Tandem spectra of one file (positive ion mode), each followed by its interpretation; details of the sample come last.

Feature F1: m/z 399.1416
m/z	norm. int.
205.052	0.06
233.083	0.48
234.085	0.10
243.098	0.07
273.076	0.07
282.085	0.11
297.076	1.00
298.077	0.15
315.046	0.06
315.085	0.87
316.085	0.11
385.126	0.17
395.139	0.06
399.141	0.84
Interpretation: Likely formula C20H24O7 ([M+Na]+, ion C20H24NaO7+). It comes off at 386 s.
Fragment ions: 233.083 = C13H13O4+; 243.098 = C13H16NaO3+; 273.076 = C15H13O5+; 315.046 = C14H12NaO7+ (C6H12 lost); 385.126 = C19H22NaO7+ (CH2 lost); 399.141 = C20H24NaO7+ precursor

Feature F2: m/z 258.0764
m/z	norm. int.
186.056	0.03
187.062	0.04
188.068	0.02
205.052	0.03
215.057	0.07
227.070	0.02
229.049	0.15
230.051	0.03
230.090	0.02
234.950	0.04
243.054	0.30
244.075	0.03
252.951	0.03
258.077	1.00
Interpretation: Ion formula probably C14H12NO4+. It comes off at 222 s.
Fragment ions: 186.056 = C11H8NO2+ (C3H4O2 lost); 229.049 = C13H9O4+ (CH3N lost); 258.077 = C14H12NO4+ precursor
Chance of each structure for C14H11NO4 [M+H]+: 4-hydroxy-9-methoxy-1-methylbenzo[f]indole-2,3-dione, COc1c2c(c(O)c3ccccc13)C(=O)C(=O)N2C: 0.09; 3-amino-7,9-dihydroxy-1-methylbenzo[c]chromen-6-one, Cc1cc(N)cc2oc(=O)c3c(O)cc(O)cc3c12: 0.04; 1,3,5-Trihydroxy-10-methylacridone, Cn1c2cc(O)cc(O)c2c(=O)c2cccc(O)c21: 0.03; none of these: 0.84

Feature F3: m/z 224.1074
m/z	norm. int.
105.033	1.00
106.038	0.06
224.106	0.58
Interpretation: Composition C15H14NO+; not identified further. It comes off at 343 s.
Fragment ions: 105.033 = C7H5O+; 224.106 = C15H14NO+ precursor

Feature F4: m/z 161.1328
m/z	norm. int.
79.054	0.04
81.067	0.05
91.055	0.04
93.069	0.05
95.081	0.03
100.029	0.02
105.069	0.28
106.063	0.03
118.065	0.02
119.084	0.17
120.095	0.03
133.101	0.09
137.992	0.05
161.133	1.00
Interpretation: Composition C12H17+; not identified further. It comes off at 302 s.
Fragment ions: 79.054 = C6H7+ (C6H10 lost); 91.055 = C7H7+ (C5H10 lost); 93.069 = C7H9+ (C5H8 lost); 105.069 = C8H9+ (C4H8 lost); 119.084 = C9H11+ (C3H6 lost); 133.101 = C10H13+ (C2H4 lost); 161.133 = C12H17+ precursor

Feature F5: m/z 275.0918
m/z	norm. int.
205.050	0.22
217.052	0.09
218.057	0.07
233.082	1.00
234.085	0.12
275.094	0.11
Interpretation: Composition C15H15O5+; not identified further. It comes off at 386 s.
Fragment ions: 205.050 = C11H9O4+ (C4H6O lost); 233.082 = C13H13O4+ (C2H2O lost); 275.094 = C15H15O5+ precursor

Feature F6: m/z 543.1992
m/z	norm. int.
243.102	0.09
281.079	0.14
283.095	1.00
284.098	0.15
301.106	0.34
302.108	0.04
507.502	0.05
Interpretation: Composition C30H32NaO8+; not identified further. It comes off at 239 s.
Fragment ions: 243.102 = C15H15O3+

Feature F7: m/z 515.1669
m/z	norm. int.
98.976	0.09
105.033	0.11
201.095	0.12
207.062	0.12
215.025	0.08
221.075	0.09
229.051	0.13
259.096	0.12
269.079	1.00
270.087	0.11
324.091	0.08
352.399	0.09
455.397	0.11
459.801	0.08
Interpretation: Likely formula C14H14O4 ([2M+Na]+, ion C28H28NaO8+). Class: Coumarins and derivatives. Another ion of the same compound would help confirm this. It comes off at 227 s.
Fragment ions: 105.033 = C7H5O+; 207.062 = C9H12NaO4+; 229.051 = C13H9O4+

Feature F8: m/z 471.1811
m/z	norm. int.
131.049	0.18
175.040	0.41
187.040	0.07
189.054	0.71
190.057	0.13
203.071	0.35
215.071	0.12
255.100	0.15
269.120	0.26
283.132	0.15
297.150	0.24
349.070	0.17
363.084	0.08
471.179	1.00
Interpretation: Likely formula C29H26O6 ([M+H]+, ion C29H27O6+). It comes off at 404 s.
Fragment ions: 131.049 = C9H7O+; 175.040 = C10H7O3+; 187.040 = C11H7O3+; 189.054 = C11H9O3+; 203.071 = C12H11O3+; 215.071 = C13H11O3+; 255.100 = C16H15O3+; 269.120 = C17H17O3+; 283.132 = C18H19O3+; 297.150 = C19H21O3+; 349.070 = C20H13O6+; 363.084 = C21H15O6+; 471.179 = C29H27O6+ precursor

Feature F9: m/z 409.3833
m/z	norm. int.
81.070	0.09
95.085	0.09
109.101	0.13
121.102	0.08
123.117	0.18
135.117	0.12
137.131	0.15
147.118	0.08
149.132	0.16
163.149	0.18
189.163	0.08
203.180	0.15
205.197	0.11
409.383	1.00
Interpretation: Composition C30H49+; not identified further. It comes off at 418 s.
Fragment ions: 81.070 = C6H9+; 95.085 = C7H11+; 109.101 = C8H13+; 121.102 = C9H13+; 123.117 = C9H15+; 135.117 = C10H15+; 137.131 = C10H17+; 147.118 = C11H15+; 149.132 = C11H17+; 163.149 = C12H19+; 189.163 = C14H21+; 203.180 = C15H23+; 409.383 = C30H49+ precursor

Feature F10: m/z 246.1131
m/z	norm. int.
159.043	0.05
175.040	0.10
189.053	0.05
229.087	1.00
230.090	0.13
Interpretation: Composition C14H16NO3+; not identified further. It comes off at 329 s.
Fragment ions: 159.043 = C10H7O2+ (C4H9NO lost); 175.040 = C10H7O3+ (C4H9N lost); 189.053 = C11H9O3+ (C3H7N lost); 229.087 = C14H13O3+ (NH3 lost)

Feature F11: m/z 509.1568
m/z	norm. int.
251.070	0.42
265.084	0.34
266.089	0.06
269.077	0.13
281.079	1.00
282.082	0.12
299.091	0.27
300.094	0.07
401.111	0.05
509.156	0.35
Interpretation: Likely formula C29H26O7 ([M+Na]+, ion C29H26NaO7+). It comes off at 371 s.
Fragment ions: 265.084 = C15H14NaO3+; 269.077 = C14H14NaO4+; 509.156 = C29H26NaO7+ precursor

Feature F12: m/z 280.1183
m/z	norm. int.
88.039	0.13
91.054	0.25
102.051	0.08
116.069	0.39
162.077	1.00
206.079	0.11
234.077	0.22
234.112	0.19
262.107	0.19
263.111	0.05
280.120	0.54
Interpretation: Likely formula C14H17NO5 ([M+H]+, ion C14H18NO5+). It comes off at 174 s.
Fragment ions: 88.039 = C3H6NO2+; 91.054 = C7H7+; 162.077 = C6H12NO4+; 234.077 = C12H12NO4+ (C2H6O lost); 234.112 = C13H16NO3+ (CH2O2 lost); 262.107 = C14H16NO4+ (H2O lost); 280.120 = C14H18NO5+ precursor
Chance of each structure for C14H17NO5 [M+H]+: 4-ethoxy-4-oxo-2-[(2-phenylacetyl)amino]butanoic acid, CCOC(=O)CC(NC(=O)Cc1ccccc1)C(=O)O: 0.25; CCOC(=O)C(CC(=O)O)NC(=O)Cc1ccccc1 (in silico): 0.12; none of these: 0.63

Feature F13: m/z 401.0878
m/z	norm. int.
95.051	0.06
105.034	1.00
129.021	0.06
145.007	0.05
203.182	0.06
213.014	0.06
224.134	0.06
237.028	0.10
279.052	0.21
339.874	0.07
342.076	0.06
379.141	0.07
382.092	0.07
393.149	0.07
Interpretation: Composition C20H17O9+; not identified further. Another ion of the same compound would help confirm this. It comes off at 195 s.
Fragment ions: 105.034 = C7H5O+; 279.052 = C13H11O7+

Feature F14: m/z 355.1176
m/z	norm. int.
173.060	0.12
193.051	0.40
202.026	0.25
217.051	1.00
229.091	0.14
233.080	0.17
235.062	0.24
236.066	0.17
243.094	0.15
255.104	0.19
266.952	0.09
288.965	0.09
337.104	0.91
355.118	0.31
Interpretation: Composition C20H19O6+; not identified further. It comes off at 316 s.
Fragment ions: 173.060 = C11H9O2+; 193.051 = C10H9O4+; 217.051 = C12H9O4+; 233.080 = C13H13O4+; 235.062 = C12H11O5+; 337.104 = C20H17O5+ (H2O lost)
Chance of each structure for C20H18O6 [M+H]+: CCOc1cc(C=C2C(=O)OC(C)(c3ccccc3)OC2=O)ccc1O: 0.06; COc1ccc(OC)c(C=C2C(=O)OC(C)(c3ccccc3)OC2=O)c1: 0.06; CC(=CCc1c(O)ccc2c1OC(c1ccc(O)cc1)CC2=O)C(=O)O: 0.05; none of these: 0.83

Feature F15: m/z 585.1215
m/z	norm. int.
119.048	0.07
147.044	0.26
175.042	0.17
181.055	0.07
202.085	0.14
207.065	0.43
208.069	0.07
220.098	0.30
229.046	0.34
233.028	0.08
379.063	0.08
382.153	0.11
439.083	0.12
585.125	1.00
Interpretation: Composition C26H26NaO14+; not identified further. It comes off at 144 s.
Fragment ions: 147.044 = C9H7O2+; 207.065 = C11H11O4+; 229.046 = C11H10NaO4+; 439.083 = C17H20NaO12+; 585.125 = C26H26NaO14+ precursor

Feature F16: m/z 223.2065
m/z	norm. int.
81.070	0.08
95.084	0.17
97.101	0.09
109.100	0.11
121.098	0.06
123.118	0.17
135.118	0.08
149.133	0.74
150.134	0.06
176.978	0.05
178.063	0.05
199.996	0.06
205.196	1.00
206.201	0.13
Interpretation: Composition C15H27O+; not identified further. It comes off at 417 s.
Fragment ions: 81.070 = C6H9+; 95.084 = C7H11+; 97.101 = C7H13+; 109.100 = C8H13+; 123.118 = C9H15+; 135.118 = C10H15+ (C5H12O lost); 149.133 = C11H17+ (C4H10O lost); 205.196 = C15H25+ (H2O lost)

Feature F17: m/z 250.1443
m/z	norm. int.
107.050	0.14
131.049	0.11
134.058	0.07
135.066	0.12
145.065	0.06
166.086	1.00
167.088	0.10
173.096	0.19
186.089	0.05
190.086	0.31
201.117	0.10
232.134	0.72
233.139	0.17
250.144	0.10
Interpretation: Composition C14H20NO3+; not identified further. It comes off at 269 s.
Fragment ions: 107.050 = C7H7O+; 131.049 = C9H7O+; 145.065 = C10H9O+; 166.086 = C9H12NO2+ (C5H8O lost); 173.096 = C12H13O+ (C2H7NO2 lost); 190.086 = C11H12NO2+ (C3H8O lost); 232.134 = C14H18NO2+ (H2O lost); 250.144 = C14H20NO3+ precursor

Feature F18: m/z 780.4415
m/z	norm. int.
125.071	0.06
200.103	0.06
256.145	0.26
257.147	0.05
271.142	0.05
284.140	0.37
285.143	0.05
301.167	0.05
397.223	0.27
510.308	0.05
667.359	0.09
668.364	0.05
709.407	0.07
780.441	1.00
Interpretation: Likely formula C39H57N9O8 ([M+H]+, ion C39H58N9O8+). It comes off at 283 s.
Fragment ions: 125.071 = C6H9N2O+; 200.103 = C8H14N3O3+; 256.145 = C15H18N3O+; 284.140 = C16H18N3O2+; 709.407 = C36H53N8O7+ (C3H5NO lost); 780.441 = C39H58N9O8+ precursor

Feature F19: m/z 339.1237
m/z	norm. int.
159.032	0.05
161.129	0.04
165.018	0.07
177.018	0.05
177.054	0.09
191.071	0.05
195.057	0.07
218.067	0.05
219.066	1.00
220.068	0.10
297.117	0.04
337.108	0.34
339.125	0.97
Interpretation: Likely formula C20H18O5 ([M+H]+, ion C20H19O5+). It comes off at 403 s.
Fragment ions: 165.018 = C8H5O4+; 177.018 = C9H5O4+; 177.054 = C10H9O3+; 191.071 = C11H11O3+; 219.066 = C12H11O4+; 339.125 = C20H19O5+ precursor

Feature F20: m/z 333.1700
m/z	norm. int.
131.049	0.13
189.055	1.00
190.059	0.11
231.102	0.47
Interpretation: Likely formula C19H24O5 ([M+H]+, ion C19H25O5+). It comes off at 420 s.
Fragment ions: 131.049 = C9H7O+; 189.055 = C11H9O3+; 231.102 = C14H15O3+

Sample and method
Organism: Citrus sinensis
Acquired on: maXis 4G
Preparation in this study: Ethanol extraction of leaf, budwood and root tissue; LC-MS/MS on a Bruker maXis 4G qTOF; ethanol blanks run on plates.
This injection: material: Roots; strain: Parson Brown scion; setting: orchard grove; genotype: rootstock Sour Orange; disease rating: 4; health: Sick; extract: ethanol
Project: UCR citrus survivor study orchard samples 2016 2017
